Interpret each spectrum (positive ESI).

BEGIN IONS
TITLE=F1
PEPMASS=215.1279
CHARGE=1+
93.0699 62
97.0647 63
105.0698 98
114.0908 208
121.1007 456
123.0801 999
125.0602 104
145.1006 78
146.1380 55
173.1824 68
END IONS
Composition C11H19O4+; not identified further. Retention time: 533 s.
Peaks:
  125.0602 = C7H9O2+ (C4H10O2 lost)
  123.0801 = C8H11O+ (C3H8O3 lost)
  121.1007 = C9H13+ (C2H6O4 lost)
  105.0698 = C8H9+ (C3H10O4 lost)
  97.0647 = C6H9O+ (C5H10O3 lost)
  93.0699 = C7H9+ (C4H10O4 lost)

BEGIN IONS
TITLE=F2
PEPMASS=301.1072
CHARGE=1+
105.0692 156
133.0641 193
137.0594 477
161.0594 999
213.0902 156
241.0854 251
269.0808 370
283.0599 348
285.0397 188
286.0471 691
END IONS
Composition C17H17O5+; not identified further. Retention time: 537 s.
Peaks:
  269.0808 = C16H13O4+ (CH4O lost)
  241.0854 = C15H13O3+ (C2H4O2 lost)
  213.0902 = C14H13O2+ (C3H4O3 lost)
  161.0594 = C10H9O2+ (C7H8O3 lost)
  137.0594 = C8H9O2+ (C9H8O3 lost)
  133.0641 = C9H9O+ (C8H8O4 lost)
  105.0692 = C8H9+ (C9H8O5 lost)

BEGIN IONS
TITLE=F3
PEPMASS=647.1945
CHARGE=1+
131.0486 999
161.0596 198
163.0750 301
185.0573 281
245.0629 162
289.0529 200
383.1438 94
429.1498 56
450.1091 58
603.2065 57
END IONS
C29H36NaO15+; most likely C29H36O15 as [M+Na]+. No structure assigned. Retention time: 542 s.
Peaks:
  429.1498 = C21H26NaO8+
  289.0529 = C9H14NaO9+
  245.0629 = C8H14NaO7+
  185.0573 = C10H10NaO2+
  163.0750 = C10H11O2+
  161.0596 = C10H9O2+
  131.0486 = C9H7O+

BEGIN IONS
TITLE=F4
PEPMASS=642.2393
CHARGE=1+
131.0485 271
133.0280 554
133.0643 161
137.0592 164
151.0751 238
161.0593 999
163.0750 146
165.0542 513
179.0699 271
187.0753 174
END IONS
C29H40NO15+; most likely C29H36O15 as [M+NH4]+. No structure assigned. Retention time: 542 s.
Peaks:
  187.0753 = C12H11O2+
  179.0699 = C10H11O3+
  165.0542 = C9H9O3+
  163.0750 = C10H11O2+
  161.0593 = C10H9O2+
  151.0751 = C9H11O2+
  137.0592 = C8H9O2+
  133.0643 = C9H9O+
  133.0280 = C8H5O2+
  131.0485 = C9H7O+

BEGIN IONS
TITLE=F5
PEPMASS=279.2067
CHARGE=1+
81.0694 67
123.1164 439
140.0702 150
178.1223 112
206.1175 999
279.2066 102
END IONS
C16H27N2O2+; most likely C16H26N2O2 as [M+H]+. No structure assigned. Retention time: 547 s.
Peaks:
  279.2066 = C16H27N2O2+ (precursor)
  206.1175 = C12H16NO2+ (C4H11N lost)
  178.1223 = C11H16NO+ (C5H11NO lost)
  140.0702 = C7H10NO2+ (C9H17N lost)
  123.1164 = C9H15+ (C7H12N2O2 lost)
  81.0694 = C6H9+ (C10H18N2O2 lost)

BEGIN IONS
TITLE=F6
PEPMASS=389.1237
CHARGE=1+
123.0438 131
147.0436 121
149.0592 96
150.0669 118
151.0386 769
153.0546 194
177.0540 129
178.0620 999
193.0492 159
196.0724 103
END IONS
C20H21O8+; most likely C20H20O8 as [M+H]+. No structure assigned. Retention time: 552 s.
Ranked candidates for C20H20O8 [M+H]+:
  16% COc1cc(C2Oc3cc(C=CC=O)cc(OC)c3OC2CO)cc(O)c1O
  84% none of these
Peaks:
  196.0724 = C10H12O4+•
  193.0492 = C10H9O4+ (C10H12O4 lost)
  178.0620 = C10H10O3+•
  177.0540 = C10H9O3+
  153.0546 = C8H9O3+
  151.0386 = C8H7O3+
  150.0669 = C9H10O2+•
  149.0592 = C9H9O2+
  147.0436 = C9H7O2+
  123.0438 = C7H7O2+

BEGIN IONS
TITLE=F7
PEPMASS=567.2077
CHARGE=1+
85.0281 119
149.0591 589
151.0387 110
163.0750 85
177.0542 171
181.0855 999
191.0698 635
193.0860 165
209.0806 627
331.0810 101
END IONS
Composition C27H35O13+; not identified further. Retention time: 562 s.
Peaks:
  331.0810 = C17H15O7+
  209.0806 = C11H13O4+
  193.0860 = C11H13O3+
  191.0698 = C11H11O3+
  181.0855 = C10H13O3+
  177.0542 = C10H9O3+
  163.0750 = C10H11O2+
  151.0387 = C8H7O3+
  149.0591 = C9H9O2+
  85.0281 = C4H5O2+

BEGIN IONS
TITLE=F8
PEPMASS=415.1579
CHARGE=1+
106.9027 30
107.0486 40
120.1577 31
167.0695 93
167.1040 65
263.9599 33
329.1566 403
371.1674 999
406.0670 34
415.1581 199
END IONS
C17H28NaO10+; most likely C17H28O10 as [M+Na]+. No structure assigned. Retention time: 562 s.
Peaks:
  415.1581 = C17H28NaO10+ (precursor)
  371.1674 = C16H28NaO8+ (CO2 lost)
  329.1566 = C14H26NaO7+ (C3H2O3 lost)
  167.1040 = C8H16NaO2+
  167.0695 = C9H11O3+
  107.0486 = C7H7O+

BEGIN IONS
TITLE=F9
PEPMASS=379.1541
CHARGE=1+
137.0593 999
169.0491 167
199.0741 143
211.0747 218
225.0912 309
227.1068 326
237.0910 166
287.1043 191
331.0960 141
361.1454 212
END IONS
Composition C23H23O5+; not identified further. Retention time: 570 s.
Peaks:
  331.0960 = C21H15O4+ (C2H8O lost)
  237.0910 = C16H13O2+ (C7H10O3 lost)
  227.1068 = C15H15O2+ (C8H8O3 lost)
  225.0912 = C15H13O2+ (C8H10O3 lost)
  211.0747 = C14H11O2+ (C9H12O3 lost)
  199.0741 = C13H11O2+ (C10H12O3 lost)
  169.0491 = C8H9O4+
  137.0593 = C8H9O2+

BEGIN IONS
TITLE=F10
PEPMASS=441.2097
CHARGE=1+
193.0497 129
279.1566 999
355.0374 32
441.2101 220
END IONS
C20H34NaO9+; most likely C20H34O9 as [M+Na]+. No structure assigned. Another ion of the same compound would help confirm this. Retention time: 574 s.
Peaks:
  441.2101 = C20H34NaO9+ (precursor)
  279.1566 = C14H24NaO4+ (C6H10O5 lost)
  193.0497 = C10H9O4+

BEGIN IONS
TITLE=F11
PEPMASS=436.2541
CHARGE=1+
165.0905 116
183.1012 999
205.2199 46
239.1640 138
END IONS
C20H38NO9+; most likely C20H34O9 as [M+NH4]+. No structure assigned. Retention time: 574 s.
Peaks:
  239.1640 = C14H23O3+ (C6H15NO6 lost)
  183.1012 = C10H15O3+
  165.0905 = C10H13O2+

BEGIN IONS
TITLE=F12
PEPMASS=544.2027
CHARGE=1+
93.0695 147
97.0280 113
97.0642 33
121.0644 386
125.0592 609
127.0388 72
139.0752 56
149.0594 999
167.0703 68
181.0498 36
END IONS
C24H34NO13+; most likely C24H30O13 as [M+NH4]+. No structure assigned. Retention time: 579 s.
Peaks:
  167.0703 = C9H11O3+
  149.0594 = C9H9O2+
  139.0752 = C8H11O2+
  127.0388 = C6H7O3+
  125.0592 = C7H9O2+
  121.0644 = C8H9O+
  97.0280 = C5H5O2+
  93.0695 = C7H9+

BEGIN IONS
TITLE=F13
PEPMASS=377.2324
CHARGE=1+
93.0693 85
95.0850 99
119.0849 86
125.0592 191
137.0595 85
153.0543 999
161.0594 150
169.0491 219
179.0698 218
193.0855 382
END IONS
Composition C22H33O5+; not identified further. Retention time: 593 s.
Peaks:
  193.0855 = C11H13O3+ (C11H20O2 lost)
  179.0698 = C10H11O3+ (C12H22O2 lost)
  169.0491 = C8H9O4+
  161.0594 = C10H9O2+
  153.0543 = C8H9O3+
  137.0595 = C8H9O2+
  125.0592 = C7H9O2+
  119.0849 = C9H11+
  95.0850 = C7H11+
  93.0693 = C7H9+

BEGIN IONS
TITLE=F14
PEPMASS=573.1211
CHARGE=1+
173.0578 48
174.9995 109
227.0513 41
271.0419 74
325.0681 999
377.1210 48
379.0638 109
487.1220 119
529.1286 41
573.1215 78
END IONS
C25H26NaO14+; most likely C25H26O14 as [M+Na]+. No structure assigned. Retention time: 625 s.
Peaks:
  573.1215 = C25H26NaO14+ (precursor)
  529.1286 = C24H26NaO12+ (CO2 lost)
  487.1220 = C24H23O11+ (CH3NaO3 lost)
  379.0638 = C17H15O10+ (C8H11NaO4 lost)
  377.1210 = C19H21O8+ (C6H5NaO6 lost)
  325.0681 = C16H14NaO6+
  271.0419 = C9H12NaO8+
  227.0513 = C8H12NaO6+
  174.9995 = C7H4NaO4+

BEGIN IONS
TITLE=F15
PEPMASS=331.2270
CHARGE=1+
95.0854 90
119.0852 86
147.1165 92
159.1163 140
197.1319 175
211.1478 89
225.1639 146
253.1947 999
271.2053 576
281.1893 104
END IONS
Composition C21H31O3+; not identified further. Retention time: 632 s.
Peaks:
  281.1893 = C20H25O+ (CH6O2 lost)
  271.2053 = C19H27O+ (C2H4O2 lost)
  253.1947 = C19H25+ (C2H6O3 lost)
  225.1639 = C17H21+ (C4H10O3 lost)
  211.1478 = C16H19+ (C5H12O3 lost)
  197.1319 = C15H17+ (C6H14O3 lost)
  159.1163 = C12H15+ (C9H16O3 lost)
  147.1165 = C11H15+ (C10H16O3 lost)
  119.0852 = C9H11+
  95.0854 = C7H11+

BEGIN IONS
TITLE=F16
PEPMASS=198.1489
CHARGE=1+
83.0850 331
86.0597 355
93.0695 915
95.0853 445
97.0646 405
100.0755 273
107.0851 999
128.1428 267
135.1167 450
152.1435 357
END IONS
Composition C11H20NO2+; not identified further. Retention time: 633 s.
Peaks:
  152.1435 = C10H18N+ (CH2O2 lost)
  135.1167 = C10H15+ (CH5NO2 lost)
  128.1428 = C8H18N+ (C3H2O2 lost)
  107.0851 = C8H11+ (C3H9NO2 lost)
  100.0755 = C5H10NO+ (C6H10O lost)
  97.0646 = C6H9O+ (C5H11NO lost)
  95.0853 = C7H11+ (C4H9NO2 lost)
  93.0695 = C7H9+ (C4H11NO2 lost)
  86.0597 = C4H8NO+ (C7H12O lost)
  83.0850 = C6H11+ (C5H9NO2 lost)

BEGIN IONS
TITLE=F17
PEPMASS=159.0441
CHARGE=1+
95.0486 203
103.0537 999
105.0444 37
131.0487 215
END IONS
Composition C10H7O2+; not identified further. Retention time: 651 s.
Peaks:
  131.0487 = C9H7O+ (CO lost)
  103.0537 = C8H7+ (C2O2 lost)

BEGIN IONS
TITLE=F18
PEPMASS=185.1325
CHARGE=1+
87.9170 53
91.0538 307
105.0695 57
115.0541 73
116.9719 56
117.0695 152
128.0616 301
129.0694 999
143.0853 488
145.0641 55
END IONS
Composition C14H17+; not identified further. Retention time: 663 s.
Peaks:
  143.0853 = C11H11+ (C3H6 lost)
  129.0694 = C10H9+ (C4H8 lost)
  128.0616 = C10H8+•
  117.0695 = C9H9+ (C5H8 lost)
  115.0541 = C9H7+ (C5H10 lost)
  105.0695 = C8H9+ (C6H8 lost)
  91.0538 = C7H7+ (C7H10 lost)

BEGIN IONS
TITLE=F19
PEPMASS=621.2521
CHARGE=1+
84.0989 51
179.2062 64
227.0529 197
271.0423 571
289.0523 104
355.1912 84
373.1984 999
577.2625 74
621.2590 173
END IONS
C29H42NaO13+; most likely C29H42O13 as [M+Na]+. No structure assigned. Likely class: Prenol lipids. Retention time: 664 s.
Peaks:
  373.1984 = C20H30NaO5+
  289.0523 = C9H14NaO9+
  271.0423 = C9H12NaO8+

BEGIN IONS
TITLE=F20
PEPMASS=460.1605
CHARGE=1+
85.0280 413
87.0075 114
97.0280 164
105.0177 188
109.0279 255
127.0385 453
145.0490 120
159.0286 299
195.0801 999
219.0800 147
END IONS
Precursor ion composition C23H26NO9+; no structure assigned. Retention time: 695 s.
Peaks:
  219.0800 = C16H11O+
  195.0801 = C14H11O+
  159.0286 = C6H7O5+
  145.0490 = C6H9O4+
  127.0385 = C6H7O3+
  109.0279 = C6H5O2+
  105.0177 = C3H5O4+
  97.0280 = C5H5O2+
  87.0075 = C3H3O3+
  85.0280 = C4H5O2+

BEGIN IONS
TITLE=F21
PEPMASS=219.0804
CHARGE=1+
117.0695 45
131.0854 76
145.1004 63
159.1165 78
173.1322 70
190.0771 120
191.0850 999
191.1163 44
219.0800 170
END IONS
Composition C16H11O+; not identified further. Retention time: 696 s.
Peaks:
  219.0800 = C16H11O+ (precursor)
  191.0850 = C15H11+ (CO lost)
  190.0771 = C15H10+•

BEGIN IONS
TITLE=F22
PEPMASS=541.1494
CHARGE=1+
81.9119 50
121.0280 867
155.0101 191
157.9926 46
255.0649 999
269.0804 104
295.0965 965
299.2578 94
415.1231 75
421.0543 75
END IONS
Best formula C23H26ClFN4O8 as [M+H]+; not identified further. Retention time: 714 s.
Peaks:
  415.1231 = C19H19N4O7+ (C4H8ClFO lost)
  157.9926 = CH4NO8+

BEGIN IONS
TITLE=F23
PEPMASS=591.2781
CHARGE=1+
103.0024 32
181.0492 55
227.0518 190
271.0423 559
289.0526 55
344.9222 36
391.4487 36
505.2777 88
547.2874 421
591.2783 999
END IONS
C29H44NaO11+; most likely C29H44O11 as [M+Na]+. No structure assigned. Retention time: 736 s.
Peaks:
  591.2783 = C29H44NaO11+ (precursor)
  547.2874 = C28H44NaO9+ (CO2 lost)
  505.2777 = C28H41O8+ (CH3NaO3 lost)
  289.0526 = C9H14NaO9+
  271.0423 = C9H12NaO8+
  227.0518 = C8H12NaO6+
  181.0492 = C9H9O4+
  103.0024 = C3H3O4+

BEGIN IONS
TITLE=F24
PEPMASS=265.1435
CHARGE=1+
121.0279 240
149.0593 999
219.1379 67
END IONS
Composition C15H21O4+; not identified further. Retention time: 805 s.
Peaks:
  219.1379 = C14H19O2+ (CH2O2 lost)
  149.0593 = C9H9O2+ (C6H12O2 lost)
  121.0279 = C7H5O2+ (C8H16O2 lost)

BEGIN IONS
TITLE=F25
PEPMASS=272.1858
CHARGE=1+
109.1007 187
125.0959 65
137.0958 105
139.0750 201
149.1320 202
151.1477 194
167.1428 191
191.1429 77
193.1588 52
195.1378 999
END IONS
C14H26NO4+; most likely C14H22O4 as [M+NH4]+. No structure assigned. Retention time: 808 s.
Peaks:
  195.1378 = C12H19O2+ (C2H7NO2 lost)
  193.1588 = C13H21O+ (CH5NO3 lost)
  191.1429 = C13H19O+ (CH7NO3 lost)
  167.1428 = C11H19O+ (C3H7NO3 lost)
  151.1477 = C11H19+ (C3H7NO4 lost)
  149.1320 = C11H17+ (C3H9NO4 lost)
  139.0750 = C8H11O2+ (C6H15NO2 lost)
  137.0958 = C9H13O+ (C5H13NO3 lost)
  125.0959 = C8H13O+ (C6H13NO3 lost)
  109.1007 = C8H13+ (C6H13NO4 lost)

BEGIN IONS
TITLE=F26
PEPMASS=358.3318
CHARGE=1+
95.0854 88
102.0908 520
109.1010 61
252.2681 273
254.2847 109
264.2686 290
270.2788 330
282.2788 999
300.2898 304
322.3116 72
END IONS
C21H44NO3+; most likely C21H43NO3 as [M+H]+. No structure assigned. Retention time: 864 s.
Ranked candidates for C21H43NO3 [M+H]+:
  14% CCCCCCCCCCCCCCC1OC(C)(C)OC1C(N)CO
  6% CCCCCCCCCCCCCCC(O)C1OC(C)(C)OCC1N
  80% none of these
Peaks:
  282.2788 = C18H36NO+ (C3H8O2 lost)
  270.2788 = C17H36NO+ (C4H8O2 lost)
  264.2686 = C18H34N+ (C3H10O3 lost)
  252.2681 = C17H34N+ (C4H10O3 lost)
  109.1010 = C8H13+
  102.0908 = C5H12NO+
  95.0854 = C7H11+

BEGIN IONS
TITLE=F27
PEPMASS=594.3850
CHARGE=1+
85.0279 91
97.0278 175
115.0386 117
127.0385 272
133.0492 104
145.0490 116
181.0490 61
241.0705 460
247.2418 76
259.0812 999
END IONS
C29H56NO11+; most likely C29H52O11 as [M+NH4]+. No structure assigned. Retention time: 929 s.
Peaks:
  259.0812 = C11H15O7+
  247.2418 = C18H31+
  241.0705 = C11H13O6+
  181.0490 = C9H9O4+
  145.0490 = C6H9O4+
  133.0492 = C5H9O4+
  127.0385 = C6H7O3+
  115.0386 = C5H7O3+
  97.0278 = C5H5O2+
  85.0279 = C4H5O2+

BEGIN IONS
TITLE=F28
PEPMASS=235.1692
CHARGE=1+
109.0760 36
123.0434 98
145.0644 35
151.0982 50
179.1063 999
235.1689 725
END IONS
C15H23O2+; most likely C15H22O2 as [M+H]+. No structure assigned. Retention time: 952 s.
Ranked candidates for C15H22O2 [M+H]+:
  26% butyl 4-tert-butylbenzoate, CCCCOC(=O)c1ccc(C(C)(C)C)cc1
  5% 2-methylpropyl 4-tert-butylbenzoate, CC(C)COC(=O)c1ccc(C(C)(C)C)cc1
  4% butyl 4-(2-methylpropyl)benzoate, CCCCOC(=O)c1ccc(CC(C)C)cc1
  65% none of these
Peaks:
  235.1689 = C15H23O2+ (precursor)
  179.1063 = C11H15O2+ (C4H8 lost)
  123.0434 = C7H7O2+ (C8H16 lost)

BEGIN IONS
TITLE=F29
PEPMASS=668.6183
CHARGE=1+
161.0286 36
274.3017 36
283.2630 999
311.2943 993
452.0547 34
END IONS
Composition C41H82NO5+; not identified further. Retention time: 1003 s.
Peaks:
  311.2943 = C20H39O2+
  283.2630 = C18H35O2+

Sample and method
Sample origin: Sorghum bicolor
Mass spectrometer: Orbitrap Fusion
Material: root
Strain: accession PI29
Method: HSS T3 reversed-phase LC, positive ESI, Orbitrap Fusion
Title: Sorghum Root Metabolomics
